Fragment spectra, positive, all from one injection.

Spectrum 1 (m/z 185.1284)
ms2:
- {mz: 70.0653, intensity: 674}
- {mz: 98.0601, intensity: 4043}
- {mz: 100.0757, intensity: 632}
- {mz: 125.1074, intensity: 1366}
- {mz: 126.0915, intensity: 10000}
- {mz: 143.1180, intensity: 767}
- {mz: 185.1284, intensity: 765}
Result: Ion formula C9H17N2O2+; adduct and structure open. Class: Pyrrolidines.
Annotated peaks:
- 70.0653 C4H8N+
- 98.0601 C5H8NO+
- 100.0757 C5H10NO+
- 125.1074 C7H13N2+
- 126.0915 C7H12NO+
- 143.1180 C7H15N2O+
- 185.1284 C9H17N2O2+ (precursor)

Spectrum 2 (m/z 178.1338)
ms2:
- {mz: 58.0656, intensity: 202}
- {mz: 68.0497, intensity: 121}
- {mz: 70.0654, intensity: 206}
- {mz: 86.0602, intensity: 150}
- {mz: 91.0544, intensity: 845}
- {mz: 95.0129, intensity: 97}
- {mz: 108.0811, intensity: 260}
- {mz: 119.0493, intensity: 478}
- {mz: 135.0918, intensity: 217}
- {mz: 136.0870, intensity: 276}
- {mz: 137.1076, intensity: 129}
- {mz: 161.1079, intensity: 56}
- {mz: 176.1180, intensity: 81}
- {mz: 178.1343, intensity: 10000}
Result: Ion formula C10H16N3+; adduct and structure open.
Annotated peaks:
- 58.0656 C3H8N+
- 68.0497 C4H6N+
- 70.0654 C4H8N+
- 91.0544 C7H7+
- 108.0811 C7H10N+
- 135.0918 C8H11N2+
- 136.0870 C7H10N3+
- 137.1076 C8H13N2+
- 161.1079 C10H13N2+
- 178.1343 C10H16N3+ (precursor)

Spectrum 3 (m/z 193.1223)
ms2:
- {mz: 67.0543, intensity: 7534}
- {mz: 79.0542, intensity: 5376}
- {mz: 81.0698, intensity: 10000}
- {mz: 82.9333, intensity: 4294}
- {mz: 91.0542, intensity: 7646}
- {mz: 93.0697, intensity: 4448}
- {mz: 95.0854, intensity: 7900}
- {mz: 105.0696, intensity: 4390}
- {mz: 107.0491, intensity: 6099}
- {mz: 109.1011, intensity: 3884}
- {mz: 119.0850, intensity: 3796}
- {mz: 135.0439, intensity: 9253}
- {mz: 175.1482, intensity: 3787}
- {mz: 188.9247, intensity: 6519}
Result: Ion formula C12H17O2+; adduct and structure open.
Annotated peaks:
- 67.0543 C5H7+
- 79.0542 C6H7+
- 81.0698 C6H9+
- 91.0542 C7H7+
- 93.0697 C7H9+
- 95.0854 C7H11+
- 105.0696 C8H9+
- 107.0491 C7H7O+
- 109.1011 C8H13+
- 119.0850 C9H11+
- 135.0439 C8H7O2+

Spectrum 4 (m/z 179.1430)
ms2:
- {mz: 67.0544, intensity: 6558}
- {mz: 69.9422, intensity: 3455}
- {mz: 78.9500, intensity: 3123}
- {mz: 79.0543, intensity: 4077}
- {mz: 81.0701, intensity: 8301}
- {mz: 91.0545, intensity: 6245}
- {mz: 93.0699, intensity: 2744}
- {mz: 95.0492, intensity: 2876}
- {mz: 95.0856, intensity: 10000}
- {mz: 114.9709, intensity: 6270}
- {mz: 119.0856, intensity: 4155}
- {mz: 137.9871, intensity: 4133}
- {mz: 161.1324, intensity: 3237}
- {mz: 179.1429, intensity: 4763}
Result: Ion formula C12H19O+; adduct and structure open.
Annotated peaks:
- 67.0544 C5H7+
- 79.0543 C6H7+
- 81.0701 C6H9+
- 91.0545 C7H7+
- 93.0699 C7H9+
- 95.0492 C6H7O+
- 95.0856 C7H11+
- 119.0856 C9H11+
- 161.1324 C12H17+
- 179.1429 C12H19O+ (precursor)

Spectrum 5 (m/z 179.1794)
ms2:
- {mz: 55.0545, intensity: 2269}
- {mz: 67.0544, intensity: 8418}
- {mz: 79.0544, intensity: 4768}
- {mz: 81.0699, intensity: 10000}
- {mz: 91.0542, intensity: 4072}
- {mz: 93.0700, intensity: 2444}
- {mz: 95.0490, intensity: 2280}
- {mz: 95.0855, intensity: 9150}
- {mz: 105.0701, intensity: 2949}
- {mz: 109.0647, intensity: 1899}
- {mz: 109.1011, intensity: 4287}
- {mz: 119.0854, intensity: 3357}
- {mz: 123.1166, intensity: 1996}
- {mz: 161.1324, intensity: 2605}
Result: Ion formula C13H23+; adduct and structure open.
Annotated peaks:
- 55.0545 C4H7+
- 67.0544 C5H7+
- 79.0544 C6H7+
- 81.0699 C6H9+
- 93.0700 C7H9+
- 95.0855 C7H11+
- 109.1011 C8H13+
- 123.1166 C9H15+

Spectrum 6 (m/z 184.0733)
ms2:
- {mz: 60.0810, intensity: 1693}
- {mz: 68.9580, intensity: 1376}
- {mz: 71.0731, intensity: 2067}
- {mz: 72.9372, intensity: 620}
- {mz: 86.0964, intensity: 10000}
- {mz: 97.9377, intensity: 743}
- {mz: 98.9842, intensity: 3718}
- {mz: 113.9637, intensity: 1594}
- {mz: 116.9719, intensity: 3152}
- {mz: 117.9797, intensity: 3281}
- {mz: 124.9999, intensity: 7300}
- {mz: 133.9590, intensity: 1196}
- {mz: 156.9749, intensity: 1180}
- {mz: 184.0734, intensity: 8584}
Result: Ion formula C5H15NO4P+; adduct and structure open.
Annotated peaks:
- 60.0810 C3H10N+
- 86.0964 C5H12N+
- 98.9842 H4O4P+
- 124.9999 C2H6O4P+
- 184.0734 C5H15NO4P+ (precursor)

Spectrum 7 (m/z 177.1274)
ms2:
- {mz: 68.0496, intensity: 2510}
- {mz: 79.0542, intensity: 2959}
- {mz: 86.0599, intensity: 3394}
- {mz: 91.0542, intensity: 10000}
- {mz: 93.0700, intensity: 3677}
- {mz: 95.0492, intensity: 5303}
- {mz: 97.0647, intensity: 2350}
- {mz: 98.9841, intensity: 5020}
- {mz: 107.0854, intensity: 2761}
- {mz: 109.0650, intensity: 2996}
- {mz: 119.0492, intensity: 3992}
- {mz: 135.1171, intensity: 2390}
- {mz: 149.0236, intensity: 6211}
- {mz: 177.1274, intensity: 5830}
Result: Ion formula C12H17O+; adduct and structure open.
Annotated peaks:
- 79.0542 C6H7+
- 91.0542 C7H7+
- 93.0700 C7H9+
- 95.0492 C6H7O+
- 97.0647 C6H9O+
- 107.0854 C8H11+
- 109.0650 C7H9O+
- 119.0492 C8H7O+
- 135.1171 C10H15+
- 177.1274 C12H17O+ (precursor)

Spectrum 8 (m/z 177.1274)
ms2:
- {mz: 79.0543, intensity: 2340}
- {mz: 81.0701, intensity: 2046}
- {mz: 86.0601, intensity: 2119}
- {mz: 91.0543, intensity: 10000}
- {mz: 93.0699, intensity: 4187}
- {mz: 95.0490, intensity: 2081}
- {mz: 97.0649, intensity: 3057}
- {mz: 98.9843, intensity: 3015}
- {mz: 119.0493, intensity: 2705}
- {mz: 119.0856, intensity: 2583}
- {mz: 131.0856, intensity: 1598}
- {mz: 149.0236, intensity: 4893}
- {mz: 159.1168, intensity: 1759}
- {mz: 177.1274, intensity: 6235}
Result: Ion formula C12H17O+; adduct and structure open.
Annotated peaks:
- 79.0543 C6H7+
- 81.0701 C6H9+
- 91.0543 C7H7+
- 93.0699 C7H9+
- 95.0490 C6H7O+
- 97.0649 C6H9O+
- 119.0493 C8H7O+
- 119.0856 C9H11+
- 131.0856 C10H11+
- 159.1168 C12H15+
- 177.1274 C12H17O+ (precursor)

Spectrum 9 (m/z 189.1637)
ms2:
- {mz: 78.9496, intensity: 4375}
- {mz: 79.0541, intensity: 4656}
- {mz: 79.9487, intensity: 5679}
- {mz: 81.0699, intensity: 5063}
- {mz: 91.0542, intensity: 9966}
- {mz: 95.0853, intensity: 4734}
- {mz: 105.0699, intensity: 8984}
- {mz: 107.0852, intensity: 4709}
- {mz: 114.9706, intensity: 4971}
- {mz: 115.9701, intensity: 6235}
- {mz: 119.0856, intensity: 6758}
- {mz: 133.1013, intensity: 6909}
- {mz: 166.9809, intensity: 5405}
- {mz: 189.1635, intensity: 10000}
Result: Ion formula C14H21+; adduct and structure open.
Annotated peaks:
- 79.0541 C6H7+
- 81.0699 C6H9+
- 91.0542 C7H7+
- 95.0853 C7H11+
- 105.0699 C8H9+
- 107.0852 C8H11+
- 119.0856 C9H11+
- 133.1013 C10H13+
- 189.1635 C14H21+ (precursor)

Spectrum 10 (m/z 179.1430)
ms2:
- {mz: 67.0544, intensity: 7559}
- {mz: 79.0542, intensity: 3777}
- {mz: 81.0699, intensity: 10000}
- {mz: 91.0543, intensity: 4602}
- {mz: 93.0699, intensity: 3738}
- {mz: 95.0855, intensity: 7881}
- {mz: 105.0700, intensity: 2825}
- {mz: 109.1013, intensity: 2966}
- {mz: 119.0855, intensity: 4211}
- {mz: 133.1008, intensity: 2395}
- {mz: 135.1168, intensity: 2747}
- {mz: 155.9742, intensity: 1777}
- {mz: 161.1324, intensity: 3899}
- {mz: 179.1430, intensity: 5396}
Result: Ion formula C12H19O+; adduct and structure open.
Annotated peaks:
- 67.0544 C5H7+
- 79.0542 C6H7+
- 81.0699 C6H9+
- 91.0543 C7H7+
- 93.0699 C7H9+
- 95.0855 C7H11+
- 105.0700 C8H9+
- 109.1013 C8H13+
- 119.0855 C9H11+
- 133.1008 C10H13+
- 135.1168 C10H15+
- 161.1324 C12H17+
- 179.1430 C12H19O+ (precursor)

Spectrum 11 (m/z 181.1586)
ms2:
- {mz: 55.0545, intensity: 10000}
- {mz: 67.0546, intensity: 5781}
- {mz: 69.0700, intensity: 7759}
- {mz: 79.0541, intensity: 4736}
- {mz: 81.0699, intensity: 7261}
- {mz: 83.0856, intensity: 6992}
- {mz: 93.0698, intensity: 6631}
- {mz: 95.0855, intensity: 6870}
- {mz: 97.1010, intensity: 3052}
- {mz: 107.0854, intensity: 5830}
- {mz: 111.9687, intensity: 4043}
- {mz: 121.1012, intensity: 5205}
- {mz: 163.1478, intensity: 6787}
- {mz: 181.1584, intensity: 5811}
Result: Ion formula C12H21O+; adduct and structure open.
Annotated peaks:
- 55.0545 C4H7+
- 67.0546 C5H7+
- 69.0700 C5H9+
- 79.0541 C6H7+
- 81.0699 C6H9+
- 83.0856 C6H11+
- 93.0698 C7H9+
- 95.0855 C7H11+
- 97.1010 C7H13+
- 107.0854 C8H11+
- 121.1012 C9H13+
- 163.1478 C12H19+
- 181.1584 C12H21O+ (precursor)

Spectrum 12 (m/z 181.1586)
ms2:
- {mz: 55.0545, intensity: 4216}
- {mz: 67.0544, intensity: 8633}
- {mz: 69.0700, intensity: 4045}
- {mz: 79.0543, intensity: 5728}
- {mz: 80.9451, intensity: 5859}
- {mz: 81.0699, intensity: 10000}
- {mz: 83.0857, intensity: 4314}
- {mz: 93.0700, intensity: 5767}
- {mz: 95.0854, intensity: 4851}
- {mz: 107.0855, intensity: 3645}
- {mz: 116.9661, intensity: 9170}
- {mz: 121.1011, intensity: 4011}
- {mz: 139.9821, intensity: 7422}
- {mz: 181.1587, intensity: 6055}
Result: Ion formula C12H21O+; adduct and structure open.
Annotated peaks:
- 55.0545 C4H7+
- 67.0544 C5H7+
- 69.0700 C5H9+
- 79.0543 C6H7+
- 81.0699 C6H9+
- 83.0857 C6H11+
- 93.0700 C7H9+
- 95.0854 C7H11+
- 107.0855 C8H11+
- 121.1011 C9H13+
- 181.1587 C12H21O+ (precursor)

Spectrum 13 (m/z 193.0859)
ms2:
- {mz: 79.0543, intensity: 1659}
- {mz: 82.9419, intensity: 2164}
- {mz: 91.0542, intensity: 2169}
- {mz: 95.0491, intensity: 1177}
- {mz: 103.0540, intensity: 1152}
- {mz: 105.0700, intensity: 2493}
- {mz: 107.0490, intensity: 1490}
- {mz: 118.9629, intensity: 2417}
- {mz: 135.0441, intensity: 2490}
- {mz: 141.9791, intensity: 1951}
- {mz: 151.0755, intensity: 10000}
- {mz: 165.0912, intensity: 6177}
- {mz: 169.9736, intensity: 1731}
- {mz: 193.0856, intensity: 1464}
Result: Ion formula C11H13O3+; adduct and structure open.
Annotated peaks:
- 79.0543 C6H7+
- 91.0542 C7H7+
- 95.0491 C6H7O+
- 103.0540 C8H7+
- 105.0700 C8H9+
- 107.0490 C7H7O+
- 135.0441 C8H7O2+
- 151.0755 C9H11O2+
- 165.0912 C10H13O2+
- 193.0856 C11H13O3+ (precursor)

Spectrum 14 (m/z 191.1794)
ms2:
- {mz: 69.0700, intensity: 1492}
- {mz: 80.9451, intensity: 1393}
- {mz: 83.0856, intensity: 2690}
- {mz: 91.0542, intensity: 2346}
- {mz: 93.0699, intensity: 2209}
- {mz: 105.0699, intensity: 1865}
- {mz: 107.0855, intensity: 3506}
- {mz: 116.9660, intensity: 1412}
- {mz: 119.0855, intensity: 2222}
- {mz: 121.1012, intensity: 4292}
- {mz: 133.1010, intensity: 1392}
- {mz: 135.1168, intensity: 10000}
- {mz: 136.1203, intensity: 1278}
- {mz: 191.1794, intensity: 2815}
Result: Ion formula C14H23+; adduct and structure open.
Annotated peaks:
- 69.0700 C5H9+
- 83.0856 C6H11+
- 91.0542 C7H7+
- 93.0699 C7H9+
- 105.0699 C8H9+
- 107.0855 C8H11+
- 119.0855 C9H11+
- 121.1012 C9H13+
- 133.1010 C10H13+
- 135.1168 C10H15+
- 191.1794 C14H23+ (precursor)

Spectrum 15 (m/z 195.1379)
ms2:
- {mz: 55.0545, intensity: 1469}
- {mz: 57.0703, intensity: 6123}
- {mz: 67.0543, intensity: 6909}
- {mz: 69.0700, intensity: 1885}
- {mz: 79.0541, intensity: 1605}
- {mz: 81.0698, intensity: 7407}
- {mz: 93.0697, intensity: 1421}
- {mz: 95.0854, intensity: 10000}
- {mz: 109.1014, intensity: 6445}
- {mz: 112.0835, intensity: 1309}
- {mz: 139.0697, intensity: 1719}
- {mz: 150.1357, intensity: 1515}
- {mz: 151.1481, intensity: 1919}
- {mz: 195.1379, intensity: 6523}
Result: Ion formula C12H19O2+; adduct and structure open.
Annotated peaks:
- 55.0545 C4H7+
- 57.0703 C4H9+
- 67.0543 C5H7+
- 69.0700 C5H9+
- 79.0541 C6H7+
- 81.0698 C6H9+
- 93.0697 C7H9+
- 95.0854 C7H11+
- 109.1014 C8H13+
- 151.1481 C11H19+
- 195.1379 C12H19O2+ (precursor)

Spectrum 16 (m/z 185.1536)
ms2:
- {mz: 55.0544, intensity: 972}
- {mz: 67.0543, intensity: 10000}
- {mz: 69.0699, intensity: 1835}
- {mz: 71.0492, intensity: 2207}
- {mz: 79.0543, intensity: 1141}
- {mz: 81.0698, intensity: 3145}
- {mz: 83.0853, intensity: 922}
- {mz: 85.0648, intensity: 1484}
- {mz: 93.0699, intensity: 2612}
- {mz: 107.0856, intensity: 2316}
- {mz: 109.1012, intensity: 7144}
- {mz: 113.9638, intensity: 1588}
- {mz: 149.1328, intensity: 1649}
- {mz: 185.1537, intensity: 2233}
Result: Likely formula C11H20O2 ([M+H]+, ion C11H21O2+).
Annotated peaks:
- 55.0544 C4H7+
- 67.0543 C5H7+
- 69.0699 C5H9+
- 71.0492 C4H7O+
- 79.0543 C6H7+
- 81.0698 C6H9+
- 83.0853 C6H11+
- 85.0648 C5H9O+
- 93.0699 C7H9+
- 107.0856 C8H11+
- 109.1012 C8H13+
- 149.1328 C11H17+
- 185.1537 C11H21O2+ (precursor)

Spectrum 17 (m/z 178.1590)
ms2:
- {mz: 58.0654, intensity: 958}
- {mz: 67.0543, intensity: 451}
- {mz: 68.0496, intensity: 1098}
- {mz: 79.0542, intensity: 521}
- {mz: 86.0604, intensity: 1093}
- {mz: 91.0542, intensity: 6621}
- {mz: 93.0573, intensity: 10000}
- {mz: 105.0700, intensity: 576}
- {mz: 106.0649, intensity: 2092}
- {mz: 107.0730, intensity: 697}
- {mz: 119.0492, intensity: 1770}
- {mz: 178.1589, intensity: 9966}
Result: Likely formula C12H19N ([M+H]+, ion C12H20N+). Class: Pyridines and derivatives.
Annotated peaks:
- 58.0654 C3H8N+
- 67.0543 C5H7+
- 68.0496 C4H6N+
- 79.0542 C6H7+
- 91.0542 C7H7+
- 93.0573 C6H7N+•
- 105.0700 C8H9+
- 106.0649 C7H8N+
- 178.1589 C12H20N+ (precursor)

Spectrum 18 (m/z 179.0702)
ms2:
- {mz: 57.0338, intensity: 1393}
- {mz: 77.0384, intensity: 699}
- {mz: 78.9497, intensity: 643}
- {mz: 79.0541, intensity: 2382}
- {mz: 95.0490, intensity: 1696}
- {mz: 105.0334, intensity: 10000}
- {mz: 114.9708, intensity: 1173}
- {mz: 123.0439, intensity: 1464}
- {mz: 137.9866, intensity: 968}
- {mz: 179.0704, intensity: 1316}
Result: Ion formula C10H11O3+; adduct and structure open. Class: Benzene and substituted derivatives.
Annotated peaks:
- 57.0338 C3H5O+
- 77.0384 C6H5+
- 79.0541 C6H7+
- 95.0490 C6H7O+
- 105.0334 C7H5O+
- 123.0439 C7H7O2+
- 179.0704 C10H11O3+ (precursor)

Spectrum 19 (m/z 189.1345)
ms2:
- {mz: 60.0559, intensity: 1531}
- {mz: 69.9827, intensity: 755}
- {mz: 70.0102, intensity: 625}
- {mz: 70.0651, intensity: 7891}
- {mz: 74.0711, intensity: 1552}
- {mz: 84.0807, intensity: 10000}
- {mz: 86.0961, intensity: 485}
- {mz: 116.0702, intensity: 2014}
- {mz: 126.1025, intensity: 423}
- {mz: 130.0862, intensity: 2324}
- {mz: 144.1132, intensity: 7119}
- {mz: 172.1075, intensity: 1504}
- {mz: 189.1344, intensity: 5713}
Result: Ion formula C7H17N4O2+; adduct and structure open. Class: Carboxylic acids and derivatives.
Annotated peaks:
- 70.0651 C4H8N+
- 84.0807 C5H10N+
- 86.0961 C5H12N+
- 116.0702 C5H10NO2+
- 126.1025 C6H12N3+
- 130.0862 C6H12NO2+
- 144.1132 C6H14N3O+
- 172.1075 C7H14N3O2+
- 189.1344 C7H17N4O2+ (precursor)

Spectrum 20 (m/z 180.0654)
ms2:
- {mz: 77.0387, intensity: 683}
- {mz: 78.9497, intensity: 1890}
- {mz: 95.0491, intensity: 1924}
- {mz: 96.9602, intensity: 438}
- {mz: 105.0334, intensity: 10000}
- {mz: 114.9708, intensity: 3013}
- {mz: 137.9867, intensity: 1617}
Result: Ion formula C9H10NO3+; adduct and structure open. Class: Benzene and substituted derivatives.
Annotated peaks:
- 77.0387 C6H5+
- 95.0491 C6H7O+
- 105.0334 C7H5O+

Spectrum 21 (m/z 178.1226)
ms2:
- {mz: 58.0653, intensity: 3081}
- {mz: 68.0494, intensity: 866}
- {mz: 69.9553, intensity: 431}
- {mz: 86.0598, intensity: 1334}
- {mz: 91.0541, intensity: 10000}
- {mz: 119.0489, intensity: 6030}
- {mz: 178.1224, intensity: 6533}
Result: Ion formula C11H16NO+; adduct and structure open.
Annotated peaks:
- 58.0653 C3H8N+
- 68.0494 C4H6N+
- 86.0598 C4H8NO+
- 91.0541 C7H7+
- 119.0489 C8H7O+
- 178.1224 C11H16NO+ (precursor)
Candidates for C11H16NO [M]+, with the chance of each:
- 0.45 trimethyl(phenacyl)azanium, C[N+](C)(C)CC(=O)c1ccccc1
- 0.07 (4-formylphenyl)methyl-trimethylazanium, C[N+](C)(C)Cc1ccc(C=O)cc1
- 0.04 trimethyl-(2-oxo-1-phenylethyl)azanium, C[N+](C)(C)C(C=O)c1ccccc1
- 0.44 other

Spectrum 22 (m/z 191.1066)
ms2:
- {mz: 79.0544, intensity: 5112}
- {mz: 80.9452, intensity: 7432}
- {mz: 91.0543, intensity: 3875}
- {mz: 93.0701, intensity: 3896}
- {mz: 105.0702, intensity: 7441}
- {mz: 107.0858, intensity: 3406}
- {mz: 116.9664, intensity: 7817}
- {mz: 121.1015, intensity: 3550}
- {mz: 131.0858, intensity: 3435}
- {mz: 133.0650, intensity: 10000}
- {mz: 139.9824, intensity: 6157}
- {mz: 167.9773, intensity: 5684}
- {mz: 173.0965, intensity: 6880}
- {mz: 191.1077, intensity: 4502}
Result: Ion formula C12H15O2+; adduct and structure open.
Annotated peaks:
- 79.0544 C6H7+
- 91.0543 C7H7+
- 93.0701 C7H9+
- 105.0702 C8H9+
- 107.0858 C8H11+
- 121.1015 C9H13+
- 131.0858 C10H11+
- 133.0650 C9H9O+
- 173.0965 C12H13O+
- 191.1077 C12H15O2+ (precursor)

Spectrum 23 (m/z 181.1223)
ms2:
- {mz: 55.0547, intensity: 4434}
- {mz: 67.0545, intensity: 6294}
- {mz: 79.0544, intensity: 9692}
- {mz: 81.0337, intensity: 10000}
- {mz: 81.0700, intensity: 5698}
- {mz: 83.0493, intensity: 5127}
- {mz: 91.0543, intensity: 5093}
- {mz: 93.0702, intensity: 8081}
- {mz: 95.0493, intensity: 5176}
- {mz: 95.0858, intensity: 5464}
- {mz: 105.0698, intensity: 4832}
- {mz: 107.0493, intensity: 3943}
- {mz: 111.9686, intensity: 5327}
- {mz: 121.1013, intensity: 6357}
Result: Ion formula C11H17O2+; adduct and structure open.
Annotated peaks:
- 55.0547 C4H7+
- 67.0545 C5H7+
- 79.0544 C6H7+
- 81.0337 C5H5O+
- 81.0700 C6H9+
- 83.0493 C5H7O+
- 91.0543 C7H7+
- 93.0702 C7H9+
- 95.0493 C6H7O+
- 95.0858 C7H11+
- 105.0698 C8H9+
- 107.0493 C7H7O+
- 121.1013 C9H13+

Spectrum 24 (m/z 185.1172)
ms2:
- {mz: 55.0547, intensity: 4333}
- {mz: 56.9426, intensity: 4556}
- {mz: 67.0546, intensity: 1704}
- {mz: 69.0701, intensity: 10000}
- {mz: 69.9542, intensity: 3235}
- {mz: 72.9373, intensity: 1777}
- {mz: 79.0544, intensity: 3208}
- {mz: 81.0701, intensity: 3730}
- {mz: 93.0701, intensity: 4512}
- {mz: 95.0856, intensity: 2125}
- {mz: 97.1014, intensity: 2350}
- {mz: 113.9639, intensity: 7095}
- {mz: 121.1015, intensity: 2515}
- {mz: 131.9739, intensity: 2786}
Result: Ion formula C10H17O3+; adduct and structure open.
Annotated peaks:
- 55.0547 C4H7+
- 67.0546 C5H7+
- 69.0701 C5H9+
- 79.0544 C6H7+
- 81.0701 C6H9+
- 93.0701 C7H9+
- 95.0856 C7H11+
- 97.1014 C7H13+
- 121.1015 C9H13+

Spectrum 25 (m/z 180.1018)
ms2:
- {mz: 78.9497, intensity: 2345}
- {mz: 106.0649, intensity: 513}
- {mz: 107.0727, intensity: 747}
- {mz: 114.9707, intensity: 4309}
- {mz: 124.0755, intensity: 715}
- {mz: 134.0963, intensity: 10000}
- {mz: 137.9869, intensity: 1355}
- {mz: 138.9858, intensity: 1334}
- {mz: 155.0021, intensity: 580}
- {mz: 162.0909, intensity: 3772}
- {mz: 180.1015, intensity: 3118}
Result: Likely formula C10H13NO2 ([M+H]+, ion C10H14NO2+). Class: Pyridines and derivatives.
Annotated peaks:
- 106.0649 C7H8N+
- 124.0755 C7H10NO+
- 134.0963 C9H12N+
- 162.0909 C10H12NO+
- 180.1015 C10H14NO2+ (precursor)

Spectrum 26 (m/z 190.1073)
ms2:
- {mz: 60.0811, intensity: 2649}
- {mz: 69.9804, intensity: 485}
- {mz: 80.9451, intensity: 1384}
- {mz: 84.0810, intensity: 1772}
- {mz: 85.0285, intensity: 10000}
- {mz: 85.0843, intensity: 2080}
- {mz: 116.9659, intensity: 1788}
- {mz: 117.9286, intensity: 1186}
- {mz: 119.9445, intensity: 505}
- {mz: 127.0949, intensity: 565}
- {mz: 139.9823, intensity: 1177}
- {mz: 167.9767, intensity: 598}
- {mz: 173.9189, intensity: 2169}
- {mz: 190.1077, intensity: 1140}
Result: Ion formula C8H16NO4+; adduct and structure open.
Annotated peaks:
- 60.0811 C3H10N+
- 84.0810 C5H10N+
- 85.0285 C4H5O2+
- 190.1077 C8H16NO4+ (precursor)

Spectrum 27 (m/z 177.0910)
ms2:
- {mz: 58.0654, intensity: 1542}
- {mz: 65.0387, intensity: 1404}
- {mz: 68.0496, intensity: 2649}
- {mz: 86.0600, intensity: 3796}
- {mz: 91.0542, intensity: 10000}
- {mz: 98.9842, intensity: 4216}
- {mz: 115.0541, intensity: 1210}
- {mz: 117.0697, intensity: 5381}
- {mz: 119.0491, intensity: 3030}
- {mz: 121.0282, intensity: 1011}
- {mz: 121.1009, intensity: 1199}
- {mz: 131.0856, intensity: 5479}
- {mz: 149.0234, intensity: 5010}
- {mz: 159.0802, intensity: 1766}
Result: Ion formula C11H13O2+; adduct and structure open.
Annotated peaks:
- 65.0387 C5H5+
- 91.0542 C7H7+
- 115.0541 C9H7+
- 117.0697 C9H9+
- 119.0491 C8H7O+
- 121.0282 C7H5O2+
- 121.1009 C9H13+
- 131.0856 C10H11+
- 159.0802 C11H11O+
Candidates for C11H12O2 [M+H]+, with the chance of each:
- 0.11 Allyl phenylacetate, C=CCOC(=O)Cc1ccccc1
- 0.03 4-oxo-2-phenylpentanal, CC(=O)CC(C=O)c1ccccc1
- 0.86 other

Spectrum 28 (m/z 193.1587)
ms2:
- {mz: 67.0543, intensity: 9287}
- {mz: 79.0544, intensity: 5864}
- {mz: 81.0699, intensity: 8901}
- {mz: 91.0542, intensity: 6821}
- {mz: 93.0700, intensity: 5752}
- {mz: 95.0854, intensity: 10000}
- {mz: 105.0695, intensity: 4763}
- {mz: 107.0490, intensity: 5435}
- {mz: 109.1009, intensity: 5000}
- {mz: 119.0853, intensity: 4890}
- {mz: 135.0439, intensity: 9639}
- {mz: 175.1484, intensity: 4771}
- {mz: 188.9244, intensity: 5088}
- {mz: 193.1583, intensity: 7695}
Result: Ion formula C13H21O+; adduct and structure open.
Annotated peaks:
- 67.0543 C5H7+
- 79.0544 C6H7+
- 81.0699 C6H9+
- 91.0542 C7H7+
- 93.0700 C7H9+
- 95.0854 C7H11+
- 105.0695 C8H9+
- 107.0490 C7H7O+
- 109.1009 C8H13+
- 119.0853 C9H11+
- 175.1484 C13H19+
- 193.1583 C13H21O+ (precursor)

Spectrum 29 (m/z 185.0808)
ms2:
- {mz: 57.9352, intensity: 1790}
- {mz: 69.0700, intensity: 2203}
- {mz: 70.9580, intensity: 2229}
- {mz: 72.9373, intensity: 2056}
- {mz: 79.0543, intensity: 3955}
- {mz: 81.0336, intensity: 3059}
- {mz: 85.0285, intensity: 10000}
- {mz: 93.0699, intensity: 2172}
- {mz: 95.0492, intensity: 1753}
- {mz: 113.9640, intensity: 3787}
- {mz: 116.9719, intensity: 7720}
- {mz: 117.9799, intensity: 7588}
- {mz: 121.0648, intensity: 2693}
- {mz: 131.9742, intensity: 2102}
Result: Ion formula C9H13O4+; adduct and structure open.
Annotated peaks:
- 69.0700 C5H9+
- 79.0543 C6H7+
- 81.0336 C5H5O+
- 85.0285 C4H5O2+
- 93.0699 C7H9+
- 95.0492 C6H7O+
- 121.0648 C8H9O+

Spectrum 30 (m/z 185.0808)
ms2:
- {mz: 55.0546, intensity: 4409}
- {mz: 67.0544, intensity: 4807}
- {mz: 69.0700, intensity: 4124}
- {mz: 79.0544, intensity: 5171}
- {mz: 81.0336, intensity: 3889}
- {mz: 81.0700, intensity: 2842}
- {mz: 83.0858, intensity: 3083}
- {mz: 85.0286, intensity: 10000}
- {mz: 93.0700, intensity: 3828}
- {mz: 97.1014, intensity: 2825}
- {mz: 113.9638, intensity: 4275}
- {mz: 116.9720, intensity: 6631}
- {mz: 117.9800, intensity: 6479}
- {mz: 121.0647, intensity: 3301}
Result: Ion formula C9H13O4+; adduct and structure open.
Annotated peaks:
- 55.0546 C4H7+
- 67.0544 C5H7+
- 69.0700 C5H9+
- 79.0544 C6H7+
- 81.0336 C5H5O+
- 81.0700 C6H9+
- 83.0858 C6H11+
- 85.0286 C4H5O2+
- 93.0700 C7H9+
- 97.1014 C7H13+
- 121.0647 C8H9O+
